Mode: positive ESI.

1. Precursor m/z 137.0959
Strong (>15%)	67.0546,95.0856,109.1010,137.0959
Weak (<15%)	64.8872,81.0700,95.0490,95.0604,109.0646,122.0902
Composition C9H13O+; not identified further. RT 10.0 min.
Annotated peaks: 67.0546 C5H7+; 81.0700 C6H9+; 95.0490 C6H7O+; 95.0856 C7H11+; 109.0646 C7H9O+; 109.1010 C8H13+; 137.0959 C9H13O+ (precursor)
Chance of each structure for C9H12O [M+H]+: 0.05 4-Ethyl-2-methylphenol, CCc1ccc(O)c(C)c1; 0.04 2-Ethyl-6-methylphenol, CCc1cccc(C)c1O; 0.04 Cc1ccc(C(C)O)cc1; 0.03 2-Ethyl-4-methylphenol, CCc1cc(C)ccc1O; 0.84 something else

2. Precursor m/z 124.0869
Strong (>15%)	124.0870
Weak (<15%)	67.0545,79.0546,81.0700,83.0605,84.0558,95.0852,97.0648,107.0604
Composition C6H10N3+; not identified further. Class: Diazines. RT 10.0 min.
Annotated peaks: 67.0545 C5H7+; 83.0605 C4H7N2+; 84.0558 C3H6N3+; 107.0604 C6H7N2+; 124.0870 C6H10N3+ (precursor)

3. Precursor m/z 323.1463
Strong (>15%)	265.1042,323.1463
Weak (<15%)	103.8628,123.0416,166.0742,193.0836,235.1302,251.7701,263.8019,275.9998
Ion C15H24NaO6+, likely [M+Na]+ of C15H24O6; structure open. RT 9.7 min.
Annotated peaks: 123.0416 C5H8NaO2+; 193.0836 C9H14NaO3+; 235.1302 C12H20NaO3+; 265.1042 C12H18NaO5+; 323.1463 C15H24NaO6+ (precursor)
Chance of each structure for C15H24O6 [M+Na]+: 0.06 C=CCOC1C(C2COC(C)(C)O2)OC2OC(C)(C)OC21; 0.06 C=CCC1(O)C(C2COC(C)(C)O2)OC2OC(C)(C)OC21; 0.03 C=CC1(O)C2OC(C)(C)OC2OC1(C)C1COC(C)(C)O1; 0.85 something else

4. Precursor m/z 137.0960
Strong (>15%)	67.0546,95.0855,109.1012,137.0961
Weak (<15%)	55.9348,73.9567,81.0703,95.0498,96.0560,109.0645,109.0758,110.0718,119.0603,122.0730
Composition C9H13O+; not identified further. RT 9.0 min.
Annotated peaks: 67.0546 C5H7+; 81.0703 C6H9+; 95.0498 C6H7O+; 95.0855 C7H11+; 109.0645 C7H9O+; 109.1012 C8H13+; 122.0730 C8H10O+•; 137.0961 C9H13O+ (precursor)
Chance of each structure for C9H12O [M+H]+: 0.05 4-Ethyl-2-methylphenol, CCc1ccc(O)c(C)c1; 0.04 2-Ethyl-6-methylphenol, CCc1cccc(C)c1O; 0.04 Cc1ccc(C(C)O)cc1; 0.03 2-Ethyl-4-methylphenol, CCc1cc(C)ccc1O; 0.84 something else

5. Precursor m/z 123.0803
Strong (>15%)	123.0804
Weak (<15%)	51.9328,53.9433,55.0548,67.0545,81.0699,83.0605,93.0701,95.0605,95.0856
Ion C8H11O+, likely [M+H]+ of C8H10O; structure open. Class: Phenols. RT 10.1 min.
Annotated peaks: 55.0548 C4H7+; 67.0545 C5H7+; 81.0699 C6H9+; 93.0701 C7H9+; 95.0856 C7H11+; 123.0804 C8H11O+ (precursor)
Chance of each structure for C8H10O [M+H]+: 0.08 3,4-Xylenol, Cc1ccc(O)cc1C; 0.06 2,6-Xylenol, Cc1cccc(C)c1O; 0.05 4-Ethylphenol, CCc1ccc(O)cc1; 0.04 2,4-dimethylphenol, Cc1ccc(O)c(C)c1; 0.04 2,3-dimethylphenol, Cc1cccc(O)c1C; 0.73 something else

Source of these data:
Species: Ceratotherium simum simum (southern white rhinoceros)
Instrument: Q Exactive
Study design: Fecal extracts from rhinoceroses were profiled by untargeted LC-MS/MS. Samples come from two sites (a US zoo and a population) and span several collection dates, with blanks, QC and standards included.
Material: feces
Sex: female
Health: healthy
Method: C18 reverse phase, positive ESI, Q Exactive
Setting: zoo
Extract: methanol-water (1:1)
Latitude and longitude as deposited: 32.88 N, 117.23 W
Data set: SD Zoo - Rhino fecal samples 2019
Tags: Rhino, fecal
MassIVE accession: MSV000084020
